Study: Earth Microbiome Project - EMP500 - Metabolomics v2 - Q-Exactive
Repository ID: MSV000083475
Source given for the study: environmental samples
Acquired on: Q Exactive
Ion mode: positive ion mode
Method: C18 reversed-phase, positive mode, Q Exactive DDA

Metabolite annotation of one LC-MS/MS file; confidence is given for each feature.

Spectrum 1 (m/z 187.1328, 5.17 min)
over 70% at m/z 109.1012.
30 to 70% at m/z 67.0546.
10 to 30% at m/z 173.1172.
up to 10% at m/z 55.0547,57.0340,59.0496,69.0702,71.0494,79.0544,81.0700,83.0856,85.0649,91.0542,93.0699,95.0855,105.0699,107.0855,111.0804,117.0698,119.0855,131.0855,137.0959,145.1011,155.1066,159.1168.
Ion C10H19O3+, likely [M+H]+ of C10H18O3; structure open.
Peaks: 59.0496 C3H7O+ | 67.0546 C5H7+ | 81.0700 C6H9+ | 83.0856 C6H11+ | 91.0542 C7H7+ | 95.0855 C7H11+ | 109.1012 C8H13+ | 119.0855 C9H11+ | 137.0959 C9H13O+ | 155.1066 C9H15O2+ | 173.1172 C9H17O3+
Candidates for C10H18O3 [M+H]+, with the chance of each: Methyl 9-oxononanoate, COC(=O)CCCCCCCC=O (0.18) | none of these (0.82)

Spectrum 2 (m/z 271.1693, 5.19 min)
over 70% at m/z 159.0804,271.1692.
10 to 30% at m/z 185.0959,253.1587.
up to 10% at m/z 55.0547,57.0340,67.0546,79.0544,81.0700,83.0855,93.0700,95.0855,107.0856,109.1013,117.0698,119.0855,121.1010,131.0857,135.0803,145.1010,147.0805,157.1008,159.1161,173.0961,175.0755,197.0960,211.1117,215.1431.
Composition C18H23O2+; not identified further.
Peaks: 57.0340 C3H5O+ | 67.0546 C5H7+ | 79.0544 C6H7+ | 81.0700 C6H9+ | 93.0700 C7H9+ | 95.0855 C7H11+ | 107.0856 C8H11+ | 117.0698 C9H9+ | 119.0855 C9H11+ | 131.0857 C10H11+ | 135.0803 C9H11O+ | 145.1010 C11H13+ | 159.0804 C11H11O+ | 173.0961 C12H13O+ | 185.0959 C13H13O+ | 197.0960 C14H13O+ | 211.1117 C15H15O+ | 215.1431 C15H19O+ | 253.1587 C18H21O+ | 271.1692 precursor

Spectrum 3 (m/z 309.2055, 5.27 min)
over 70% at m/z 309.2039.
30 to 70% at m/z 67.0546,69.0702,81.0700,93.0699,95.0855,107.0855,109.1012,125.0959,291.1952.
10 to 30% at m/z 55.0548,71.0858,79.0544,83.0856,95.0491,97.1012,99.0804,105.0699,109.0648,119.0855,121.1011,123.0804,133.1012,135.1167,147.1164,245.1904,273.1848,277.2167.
Level 3: related to FA 18:3;O, with +O -H2 (+13.9793 Da). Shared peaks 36, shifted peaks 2. So [M+H]+ of C18H28O4. Suggests CH2 oxidized to a carbonyl. Treat the relationship as a lead only.
Peaks: 55.0548 C4H7+ | 67.0546 C5H7+ | 69.0702 C5H9+ | 71.0858 C5H11+ | 79.0544 C6H7+ | 81.0700 C6H9+ | 83.0856 C6H11+ | 93.0699 C7H9+ | 95.0491 C6H7O+ | 95.0855 C7H11+ | 97.1012 C7H13+ | 99.0804 C6H11O+ | 105.0699 C8H9+ | 107.0855 C8H11+ | 109.0648 C7H9O+ | 109.1012 C8H13+ | 119.0855 C9H11+ | 123.0804 C8H11O+ | 125.0959 C8H13O+ | 147.1164 C11H15+ | 291.1952 C18H27O3+ | 309.2039 precursor

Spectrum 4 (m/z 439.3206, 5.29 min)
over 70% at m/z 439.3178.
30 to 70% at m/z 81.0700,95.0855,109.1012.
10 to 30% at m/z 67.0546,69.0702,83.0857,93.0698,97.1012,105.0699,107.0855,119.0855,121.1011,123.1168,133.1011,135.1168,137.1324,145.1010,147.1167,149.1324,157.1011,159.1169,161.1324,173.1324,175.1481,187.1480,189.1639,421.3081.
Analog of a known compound (CC(=CCCC(C)C1CCC2(C)C3=CCC4C(C)(C)C(=O)CCC4(C)C3CCC12C)C(=O)O); mass difference -16.0313, -CH4. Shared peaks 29, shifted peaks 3. Formula C29H42O3, [M+H]+. The scaffold is a hypothesis.
Peaks: 67.0546 C5H7+ | 69.0702 C5H9+ | 81.0700 C6H9+ | 83.0857 C6H11+ | 93.0698 C7H9+ | 95.0855 C7H11+ | 105.0699 C8H9+ | 107.0855 C8H11+ | 109.1012 C8H13+ | 119.0855 C9H11+ | 123.1168 C9H15+ | 137.1324 C10H17+ | 145.1010 C11H13+ | 147.1167 C11H15+ | 149.1324 C11H17+ | 157.1011 C12H13+ | 159.1169 C12H15+ | 161.1324 C12H17+ | 173.1324 C13H17+ | 175.1481 C13H19+ | 187.1480 C14H19+ | 189.1639 C14H21+ | 439.3178 precursor

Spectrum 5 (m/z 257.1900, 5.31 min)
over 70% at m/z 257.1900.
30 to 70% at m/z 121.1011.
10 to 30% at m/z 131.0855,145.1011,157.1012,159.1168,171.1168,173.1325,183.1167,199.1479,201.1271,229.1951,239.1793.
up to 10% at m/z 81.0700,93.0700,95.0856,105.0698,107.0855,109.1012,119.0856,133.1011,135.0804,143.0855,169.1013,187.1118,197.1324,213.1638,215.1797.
Composition C18H25O+; not identified further.
Peaks: 81.0700 C6H9+ | 93.0700 C7H9+ | 95.0856 C7H11+ | 105.0698 C8H9+ | 107.0855 C8H11+ | 109.1012 C8H13+ | 119.0856 C9H11+ | 131.0855 C10H11+ | 135.0804 C9H11O+ | 143.0855 C11H11+ | 145.1011 C11H13+ | 157.1012 C12H13+ | 159.1168 C12H15+ | 169.1013 C13H13+ | 171.1168 C13H15+ | 173.1325 C13H17+ | 183.1167 C14H15+ | 187.1118 C13H15O+ | 197.1324 C15H17+ | 199.1479 C15H19+ | 201.1271 C14H17O+ | 213.1638 C16H21+ | 215.1797 C16H23+ | 229.1951 C17H25+ | 239.1793 C18H23+ | 257.1900 precursor

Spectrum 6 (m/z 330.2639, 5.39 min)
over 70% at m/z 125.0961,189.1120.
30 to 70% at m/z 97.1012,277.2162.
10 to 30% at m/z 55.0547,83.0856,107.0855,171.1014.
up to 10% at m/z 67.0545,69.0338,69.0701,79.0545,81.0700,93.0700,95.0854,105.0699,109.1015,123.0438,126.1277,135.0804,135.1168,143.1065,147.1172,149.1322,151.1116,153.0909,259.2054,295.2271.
Composition C18H36NO4+; not identified further. Likely class: Fatty Acyls.
Peaks: 55.0547 C4H7+ | 67.0545 C5H7+ | 69.0338 C4H5O+ | 79.0545 C6H7+ | 81.0700 C6H9+ | 83.0856 C6H11+ | 93.0700 C7H9+ | 97.1012 C7H13+ | 107.0855 C8H11+ | 109.1015 C8H13+ | 125.0961 C8H13O+ | 135.0804 C9H11O+ | 143.1065 C8H15O2+ | 153.0909 C9H13O2+ | 171.1014 C9H15O3+ | 189.1120 C9H17O4+ | 259.2054 C18H27O+ | 277.2162 C18H29O2+ | 295.2271 C18H31O3+

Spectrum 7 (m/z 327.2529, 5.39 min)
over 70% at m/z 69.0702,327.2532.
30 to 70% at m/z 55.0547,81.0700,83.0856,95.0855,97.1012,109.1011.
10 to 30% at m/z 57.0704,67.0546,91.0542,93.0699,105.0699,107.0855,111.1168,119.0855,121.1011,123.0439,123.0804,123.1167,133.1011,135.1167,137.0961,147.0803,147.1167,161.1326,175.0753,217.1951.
Composition C19H35O4+; not identified further.
Peaks: 55.0547 C4H7+ | 57.0704 C4H9+ | 67.0546 C5H7+ | 69.0702 C5H9+ | 81.0700 C6H9+ | 83.0856 C6H11+ | 91.0542 C7H7+ | 93.0699 C7H9+ | 95.0855 C7H11+ | 97.1012 C7H13+ | 105.0699 C8H9+ | 107.0855 C8H11+ | 109.1011 C8H13+ | 111.1168 C8H15+ | 119.0855 C9H11+ | 123.0439 C7H7O2+ | 123.0804 C8H11O+ | 123.1167 C9H15+ | 137.0961 C9H13O+ | 147.0803 C10H11O+ | 147.1167 C11H15+ | 161.1326 C12H17+ | 217.1951 C16H25+ | 327.2532 precursor

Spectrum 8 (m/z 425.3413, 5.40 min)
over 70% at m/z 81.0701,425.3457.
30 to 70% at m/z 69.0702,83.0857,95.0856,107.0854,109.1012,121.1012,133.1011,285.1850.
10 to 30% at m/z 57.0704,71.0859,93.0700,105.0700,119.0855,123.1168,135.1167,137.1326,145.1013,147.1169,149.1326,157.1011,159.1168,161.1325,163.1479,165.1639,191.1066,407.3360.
Unassigned.

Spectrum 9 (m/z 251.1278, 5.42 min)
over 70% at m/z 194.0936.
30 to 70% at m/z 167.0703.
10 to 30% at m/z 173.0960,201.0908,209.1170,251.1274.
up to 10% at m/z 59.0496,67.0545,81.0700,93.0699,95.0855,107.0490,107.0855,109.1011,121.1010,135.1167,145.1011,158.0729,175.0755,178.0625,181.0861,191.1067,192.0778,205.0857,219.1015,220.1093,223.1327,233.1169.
Composition C14H19O4+; not identified further.
Peaks: 67.0545 C5H7+ | 81.0700 C6H9+ | 95.0855 C7H11+ | 107.0490 C7H7O+ | 109.1011 C8H13+ | 145.1011 C11H13+ | 167.0703 C9H11O3+ | 173.0960 C12H13O+ | 175.0755 C11H11O2+ | 181.0861 C10H13O3+ | 194.0936 C11H14O3+• | 201.0908 C13H13O2+ | 205.0857 C12H13O3+ | 209.1170 C12H17O3+ | 219.1015 C13H15O3+ | 233.1169 C14H17O3+ | 251.1274 precursor

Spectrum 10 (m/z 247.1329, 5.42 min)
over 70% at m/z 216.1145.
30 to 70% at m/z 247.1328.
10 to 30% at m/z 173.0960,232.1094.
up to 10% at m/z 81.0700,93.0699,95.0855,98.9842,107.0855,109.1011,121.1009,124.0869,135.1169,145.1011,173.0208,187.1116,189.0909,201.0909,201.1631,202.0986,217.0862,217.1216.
Composition C15H19O3+; not identified further.
Peaks: 173.0960 C12H13O+ | 187.1116 C13H15O+ | 201.0909 C13H13O2+ | 216.1145 C14H16O2+• | 217.0862 C13H13O3+ | 217.1216 C14H17O2+ | 232.1094 C14H16O3+• | 247.1328 precursor

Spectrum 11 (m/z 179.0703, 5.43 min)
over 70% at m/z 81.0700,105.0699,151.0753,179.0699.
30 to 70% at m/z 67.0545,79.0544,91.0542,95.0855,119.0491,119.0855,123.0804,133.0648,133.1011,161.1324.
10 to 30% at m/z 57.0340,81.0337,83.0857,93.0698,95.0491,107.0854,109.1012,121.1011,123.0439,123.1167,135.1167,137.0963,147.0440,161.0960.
Composition C10H11O3+; not identified further.
Peaks: 57.0340 C3H5O+ | 67.0545 C5H7+ | 79.0544 C6H7+ | 81.0337 C5H5O+ | 81.0700 C6H9+ | 91.0542 C7H7+ | 93.0698 C7H9+ | 95.0491 C6H7O+ | 95.0855 C7H11+ | 105.0699 C8H9+ | 107.0854 C8H11+ | 119.0491 C8H7O+ | 123.0439 C7H7O2+ | 123.0804 C8H11O+ | 133.0648 C9H9O+ | 147.0440 C9H7O2+ | 151.0753 C9H11O2+ | 179.0699 precursor

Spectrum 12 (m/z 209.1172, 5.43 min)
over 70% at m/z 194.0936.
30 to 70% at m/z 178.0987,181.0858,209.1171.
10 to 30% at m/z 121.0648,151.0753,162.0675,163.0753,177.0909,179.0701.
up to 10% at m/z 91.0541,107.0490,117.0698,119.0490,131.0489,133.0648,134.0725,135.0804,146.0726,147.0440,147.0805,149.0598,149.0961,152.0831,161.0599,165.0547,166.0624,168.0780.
Composition C12H17O3+; not identified further.
Peaks: 121.0648 C8H9O+ | 135.0804 C9H11O+ | 147.0440 C9H7O2+ | 147.0805 C10H11O+ | 149.0961 C10H13O+ | 151.0753 C9H11O2+ | 162.0675 C10H10O2+• | 163.0753 C10H11O2+ | 165.0547 C9H9O3+ | 177.0909 C11H13O2+ | 178.0987 C11H14O2+• | 179.0701 C10H11O3+ | 181.0858 C10H13O3+ | 194.0936 C11H14O3+• | 209.1171 precursor
